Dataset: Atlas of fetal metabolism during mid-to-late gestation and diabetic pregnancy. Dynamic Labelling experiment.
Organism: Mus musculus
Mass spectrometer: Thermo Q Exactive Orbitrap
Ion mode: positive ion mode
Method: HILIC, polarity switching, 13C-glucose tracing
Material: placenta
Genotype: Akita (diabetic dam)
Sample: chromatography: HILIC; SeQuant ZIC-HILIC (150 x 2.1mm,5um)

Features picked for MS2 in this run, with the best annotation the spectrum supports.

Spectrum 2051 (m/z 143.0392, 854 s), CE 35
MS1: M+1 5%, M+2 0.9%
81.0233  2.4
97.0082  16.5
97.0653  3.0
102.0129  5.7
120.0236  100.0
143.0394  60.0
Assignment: Unknown.

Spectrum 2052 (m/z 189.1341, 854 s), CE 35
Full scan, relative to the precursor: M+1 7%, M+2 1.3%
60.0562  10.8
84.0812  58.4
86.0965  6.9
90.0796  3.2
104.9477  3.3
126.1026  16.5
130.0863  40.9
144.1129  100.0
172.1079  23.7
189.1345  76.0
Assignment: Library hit: Homoarginine; C7H16N4O2; [M+H]+; N=C(N)NCCCCC(N)C(=O)O.
Peak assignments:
189.1345 C7H17N4O2+ precursor
172.1079 C7H14N3O2+ (NH3 lost)
144.1129 C6H14N3O+ (CH3NO lost)
130.0863 C6H12NO2+ (*CCCCC(N)C(=O)O)
126.1026 C6H12N3+ (CH5NO2 lost)
86.0965 C5H12N+
84.0812 C5H10N+

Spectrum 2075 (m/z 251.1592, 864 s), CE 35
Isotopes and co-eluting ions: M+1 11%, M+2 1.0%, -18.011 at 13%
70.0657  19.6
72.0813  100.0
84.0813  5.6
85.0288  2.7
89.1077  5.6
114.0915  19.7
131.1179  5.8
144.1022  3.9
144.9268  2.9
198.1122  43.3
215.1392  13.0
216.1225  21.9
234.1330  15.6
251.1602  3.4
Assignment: Ion C10H23N2O5+, likely [M+H]+ of C10H22N2O5; structure open. Class: Organooxygen compounds.
Peak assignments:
251.1602 C10H23N2O5+ precursor
234.1330 C10H20NO5+ (NH3 lost)
216.1225 C10H18NO4+ (H2O + NH3 lost)
215.1392 C10H19N2O3+ (2 H2O lost)
198.1122 C10H16NO3+ (2 H2O + NH3 lost)
131.1179 C6H15N2O+
114.0915 C6H12NO+
89.1077 C4H13N2+
84.0813 C5H10N+
72.0813 C4H10N+
70.0657 C4H8N+
Ranked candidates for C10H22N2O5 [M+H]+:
5% NCCCCNCC(=O)C(O)C(O)C(O)CO (in silico)
4% NCCCCNC1C(O)OC(CO)C(O)C1O (in silico)
4% NCCCCNCC1(O)OC(CO)C(O)C1O (in silico)
3% NCCCCNC(C=O)C(O)C(O)C(O)CO (in silico)
84% something else

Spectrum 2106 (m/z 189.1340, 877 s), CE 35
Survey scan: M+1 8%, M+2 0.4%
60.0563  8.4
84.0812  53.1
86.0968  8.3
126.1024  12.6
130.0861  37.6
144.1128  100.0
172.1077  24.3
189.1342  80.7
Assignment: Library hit: Homoarginine; C7H16N4O2; [M+H]+; N=C(N)NCCCCC(N)C(=O)O.
Peak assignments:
189.1342 C7H17N4O2+ precursor
172.1077 C7H14N3O2+ (NH3 lost)
144.1128 C6H14N3O+ (CH3NO lost)
130.0861 C6H12NO2+ (*CCCCC(N)C(=O)O)
126.1024 C6H12N3+ (CH5NO2 lost)
86.0968 C5H12N+
84.0812 C5H10N+

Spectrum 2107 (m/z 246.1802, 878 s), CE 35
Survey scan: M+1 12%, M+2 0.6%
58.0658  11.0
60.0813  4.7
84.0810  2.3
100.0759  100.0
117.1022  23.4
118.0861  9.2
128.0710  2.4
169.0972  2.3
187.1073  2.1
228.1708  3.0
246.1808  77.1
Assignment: Ion C11H24N3O3+, likely [M]+ of C11H24N3O3; structure open.
Peak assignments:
246.1808 C11H24N3O3+ precursor
118.0861 C5H12NO2+
117.1022 C5H13N2O+
100.0759 C5H10NO+
60.0813 C3H10N+
58.0658 C3H8N+
Ranked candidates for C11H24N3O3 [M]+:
22% C[N+](C)(C)CC(=O)NCCCCC(N)C(=O)O
12% C[N+](C)(C)CC(=O)NC(CCCCN)C(=O)O (in silico)
66% something else

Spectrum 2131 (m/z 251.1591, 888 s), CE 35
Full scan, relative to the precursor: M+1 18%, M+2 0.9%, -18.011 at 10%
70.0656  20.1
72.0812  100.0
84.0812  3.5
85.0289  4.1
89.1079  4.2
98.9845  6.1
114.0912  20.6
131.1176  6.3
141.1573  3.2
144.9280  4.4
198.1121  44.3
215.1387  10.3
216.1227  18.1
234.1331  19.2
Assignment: Ion C10H23N2O5+, likely [M+H]+ of C10H22N2O5; structure open.
Peak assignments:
234.1331 C10H20NO5+ (NH3 lost)
216.1227 C10H18NO4+ (H2O + NH3 lost)
215.1387 C10H19N2O3+ (2 H2O lost)
198.1121 C10H16NO3+ (2 H2O + NH3 lost)
131.1176 C6H15N2O+
114.0912 C6H12NO+
89.1079 C4H13N2+
85.0289 C4H5O2+
72.0812 C4H10N+
70.0656 C4H8N+
Ranked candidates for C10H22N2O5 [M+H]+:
5% NCCCCNCC(=O)C(O)C(O)C(O)CO (in silico)
4% NCCCCNC1C(O)OC(CO)C(O)C1O (in silico)
4% NCCCCNCC1(O)OC(CO)C(O)C1O (in silico)
3% NCCCCNC(C=O)C(O)C(O)C(O)CO (in silico)
84% something else

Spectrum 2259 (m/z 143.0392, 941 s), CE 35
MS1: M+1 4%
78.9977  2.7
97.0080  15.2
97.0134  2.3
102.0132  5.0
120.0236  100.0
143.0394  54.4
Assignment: Unknown.

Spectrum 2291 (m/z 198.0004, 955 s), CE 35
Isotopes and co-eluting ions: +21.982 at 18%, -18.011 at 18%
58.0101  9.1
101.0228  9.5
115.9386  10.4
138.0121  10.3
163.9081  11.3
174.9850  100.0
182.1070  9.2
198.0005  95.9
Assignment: Not annotated.

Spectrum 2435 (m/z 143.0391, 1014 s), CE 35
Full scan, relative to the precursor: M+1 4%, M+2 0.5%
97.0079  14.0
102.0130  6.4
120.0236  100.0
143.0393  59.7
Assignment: No annotation.

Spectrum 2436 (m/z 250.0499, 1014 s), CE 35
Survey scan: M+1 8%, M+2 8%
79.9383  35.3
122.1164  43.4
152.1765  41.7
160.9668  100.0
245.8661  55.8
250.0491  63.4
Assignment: Not annotated.

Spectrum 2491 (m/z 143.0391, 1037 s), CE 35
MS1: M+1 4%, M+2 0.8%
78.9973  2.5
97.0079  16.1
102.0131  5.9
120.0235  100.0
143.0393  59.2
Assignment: No confident match or formula.

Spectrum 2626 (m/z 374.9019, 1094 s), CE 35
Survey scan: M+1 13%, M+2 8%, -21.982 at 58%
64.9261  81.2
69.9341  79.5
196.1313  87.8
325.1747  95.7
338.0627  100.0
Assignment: Not annotated.

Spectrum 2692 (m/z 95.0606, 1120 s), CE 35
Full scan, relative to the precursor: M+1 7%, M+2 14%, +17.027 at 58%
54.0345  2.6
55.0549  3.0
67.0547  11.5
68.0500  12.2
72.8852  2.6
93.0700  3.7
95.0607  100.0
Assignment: Ion C5H7N2+, likely [M+H]+ of C5H6N2; structure open.
Peak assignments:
95.0607 C5H7N2+ precursor
68.0500 C4H6N+ (HCN lost)
55.0549 C4H7+ (CN2 lost)
54.0345 C3H4N+ (C2H3N lost)
Ranked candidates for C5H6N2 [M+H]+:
37% 2-methylpyrazine, Cc1cnccn1
63% something else

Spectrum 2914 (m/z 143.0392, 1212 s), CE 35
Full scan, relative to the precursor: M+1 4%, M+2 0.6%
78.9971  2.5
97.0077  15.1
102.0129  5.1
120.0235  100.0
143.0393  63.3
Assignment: No annotation.

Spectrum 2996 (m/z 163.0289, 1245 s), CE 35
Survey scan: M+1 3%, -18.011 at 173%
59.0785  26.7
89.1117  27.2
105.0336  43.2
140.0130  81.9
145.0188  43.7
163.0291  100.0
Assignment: Not annotated.

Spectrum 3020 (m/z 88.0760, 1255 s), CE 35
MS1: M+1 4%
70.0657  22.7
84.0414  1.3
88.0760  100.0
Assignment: Composition C4H10NO+; not identified further.
Peak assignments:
88.0760 C4H10NO+ precursor
70.0657 C4H8N+ (H2O lost)

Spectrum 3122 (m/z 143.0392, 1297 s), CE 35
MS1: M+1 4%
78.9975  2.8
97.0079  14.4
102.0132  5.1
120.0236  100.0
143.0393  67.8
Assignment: Unknown.

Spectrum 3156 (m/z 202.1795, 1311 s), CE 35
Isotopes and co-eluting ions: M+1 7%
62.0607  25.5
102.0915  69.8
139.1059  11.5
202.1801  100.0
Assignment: Composition C11H24NO2+; not identified further.
Peak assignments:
202.1801 C11H24NO2+ precursor
102.0915 C5H12NO+
62.0607 C2H8NO+
Ranked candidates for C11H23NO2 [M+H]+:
46% 4-Hydroxy-1-(2-hydroxyethyl)-2,2,6,6-tetramethylpiperidine, CC1(C)CC(O)CC(C)(C)N1CCO
54% something else

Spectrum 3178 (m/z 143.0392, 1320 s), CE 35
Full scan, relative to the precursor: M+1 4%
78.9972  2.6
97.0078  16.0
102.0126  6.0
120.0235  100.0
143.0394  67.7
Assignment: Not annotated.

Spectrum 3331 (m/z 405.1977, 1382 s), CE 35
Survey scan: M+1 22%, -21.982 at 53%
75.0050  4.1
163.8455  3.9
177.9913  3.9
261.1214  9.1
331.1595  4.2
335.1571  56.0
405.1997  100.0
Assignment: No annotation.

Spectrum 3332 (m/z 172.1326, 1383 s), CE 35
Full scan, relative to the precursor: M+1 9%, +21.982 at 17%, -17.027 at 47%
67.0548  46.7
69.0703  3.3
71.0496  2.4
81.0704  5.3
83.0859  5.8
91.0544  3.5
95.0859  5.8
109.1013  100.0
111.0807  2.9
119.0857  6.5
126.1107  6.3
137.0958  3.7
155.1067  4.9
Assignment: Composition C9H18NO2+; not identified further.
Peak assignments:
155.1067 C9H15O2+ (NH3 lost)
119.0857 C9H11+ (2 H2O + NH3 lost)
109.1013 C8H13+ (CH5NO2 lost)
95.0859 C7H11+ (C2H7NO2 lost)
83.0859 C6H11+ (C3H7NO2 lost)
81.0704 C6H9+ (C3H9NO2 lost)
67.0548 C5H7+

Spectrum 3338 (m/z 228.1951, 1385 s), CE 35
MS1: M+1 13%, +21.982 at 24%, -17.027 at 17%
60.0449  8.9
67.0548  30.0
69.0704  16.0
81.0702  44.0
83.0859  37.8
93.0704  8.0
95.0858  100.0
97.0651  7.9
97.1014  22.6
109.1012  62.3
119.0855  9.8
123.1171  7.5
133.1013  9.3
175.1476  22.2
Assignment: Composition C13H26NO2+; not identified further.
Peak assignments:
175.1476 C13H19+ (2 H2O + NH3 lost)
133.1013 C10H13+ (C3H13NO2 lost)
123.1171 C9H15+
119.0855 C9H11+
109.1012 C8H13+
97.1014 C7H13+
97.0651 C6H9O+
95.0858 C7H11+
93.0704 C7H9+
83.0859 C6H11+
81.0702 C6H9+
69.0704 C5H9+
67.0548 C5H7+
60.0449 C2H6NO+

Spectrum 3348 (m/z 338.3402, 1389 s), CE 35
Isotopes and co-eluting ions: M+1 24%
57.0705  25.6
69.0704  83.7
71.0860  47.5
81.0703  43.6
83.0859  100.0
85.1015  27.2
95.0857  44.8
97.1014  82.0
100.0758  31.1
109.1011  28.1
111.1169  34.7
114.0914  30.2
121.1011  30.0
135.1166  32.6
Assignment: FA 22:1 amide, C22H43NO, [M+H]+ (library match).
Peak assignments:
135.1166 C10H15+
121.1011 C9H13+
114.0914 C6H12NO+
111.1169 C8H15+
109.1011 C8H13+
100.0758 C5H10NO+
97.1014 C7H13+
95.0857 C7H11+
85.1015 C6H13+
83.0859 C6H11+
81.0703 C6H9+
71.0860 C5H11+
69.0704 C5H9+
57.0705 C4H9+

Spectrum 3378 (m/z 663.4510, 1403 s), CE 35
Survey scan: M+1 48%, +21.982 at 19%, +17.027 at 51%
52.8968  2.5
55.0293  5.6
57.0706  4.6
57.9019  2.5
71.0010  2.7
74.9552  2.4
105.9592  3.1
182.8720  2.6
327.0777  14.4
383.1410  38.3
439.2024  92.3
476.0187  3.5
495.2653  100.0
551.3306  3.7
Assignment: Not annotated.

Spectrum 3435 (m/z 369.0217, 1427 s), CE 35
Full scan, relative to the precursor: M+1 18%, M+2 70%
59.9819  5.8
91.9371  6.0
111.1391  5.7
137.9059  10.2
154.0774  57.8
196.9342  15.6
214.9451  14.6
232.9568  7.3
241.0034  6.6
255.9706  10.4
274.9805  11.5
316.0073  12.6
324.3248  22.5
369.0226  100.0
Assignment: Unknown.

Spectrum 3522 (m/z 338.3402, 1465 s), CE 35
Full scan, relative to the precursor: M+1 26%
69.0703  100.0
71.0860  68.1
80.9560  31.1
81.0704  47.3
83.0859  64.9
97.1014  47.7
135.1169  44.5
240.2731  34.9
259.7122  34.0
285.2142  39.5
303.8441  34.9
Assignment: Composition C22H44NO+; not identified further.
Peak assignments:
135.1169 C10H15+
97.1014 C7H13+
83.0859 C6H11+
81.0704 C6H9+
71.0860 C5H11+
69.0703 C5H9+

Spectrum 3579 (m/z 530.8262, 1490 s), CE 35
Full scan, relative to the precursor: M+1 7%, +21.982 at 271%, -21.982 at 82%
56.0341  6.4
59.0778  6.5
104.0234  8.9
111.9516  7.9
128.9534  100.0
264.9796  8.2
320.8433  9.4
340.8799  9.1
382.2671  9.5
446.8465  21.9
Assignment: Unknown.

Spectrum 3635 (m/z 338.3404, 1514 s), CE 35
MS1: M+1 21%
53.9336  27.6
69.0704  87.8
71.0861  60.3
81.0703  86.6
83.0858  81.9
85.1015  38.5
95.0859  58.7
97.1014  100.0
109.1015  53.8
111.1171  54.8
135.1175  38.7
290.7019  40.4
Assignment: Composition C22H44NO+; not identified further.
Peak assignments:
135.1175 C10H15+
111.1171 C8H15+
109.1015 C8H13+
97.1014 C7H13+
95.0859 C7H11+
85.1015 C6H13+
83.0858 C6H11+
81.0703 C6H9+
71.0861 C5H11+
69.0704 C5H9+

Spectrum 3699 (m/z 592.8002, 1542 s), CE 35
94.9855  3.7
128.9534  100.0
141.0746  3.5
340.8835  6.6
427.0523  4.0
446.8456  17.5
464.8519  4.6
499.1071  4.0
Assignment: No confident match or formula.

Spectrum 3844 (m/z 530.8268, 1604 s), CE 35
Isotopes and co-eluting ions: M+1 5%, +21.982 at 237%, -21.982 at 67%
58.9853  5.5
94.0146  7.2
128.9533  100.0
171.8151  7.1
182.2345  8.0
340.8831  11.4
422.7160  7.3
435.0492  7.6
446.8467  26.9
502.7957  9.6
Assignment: No annotation.

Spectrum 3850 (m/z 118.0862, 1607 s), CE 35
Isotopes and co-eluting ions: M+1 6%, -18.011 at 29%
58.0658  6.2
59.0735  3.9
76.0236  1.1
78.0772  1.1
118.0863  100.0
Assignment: Composition C5H12NO2+; not identified further. Class: Carboxylic acids and derivatives.
Peak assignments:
118.0863 C5H12NO2+ precursor
58.0658 C3H8N+ (C2H4O2 lost)

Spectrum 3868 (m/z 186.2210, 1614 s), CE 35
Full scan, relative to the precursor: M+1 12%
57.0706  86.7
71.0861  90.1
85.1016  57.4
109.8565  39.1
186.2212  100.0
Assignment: Composition C12H28N+; not identified further.
Peak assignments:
186.2212 C12H28N+ precursor
85.1016 C6H13+
71.0861 C5H11+
57.0706 C4H9+

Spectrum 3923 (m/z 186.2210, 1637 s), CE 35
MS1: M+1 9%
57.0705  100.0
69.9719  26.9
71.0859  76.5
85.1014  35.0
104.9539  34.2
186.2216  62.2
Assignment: Composition C12H28N+; not identified further.
Peak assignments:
186.2216 C12H28N+ precursor
85.1014 C6H13+
71.0859 C5H11+
57.0705 C4H9+
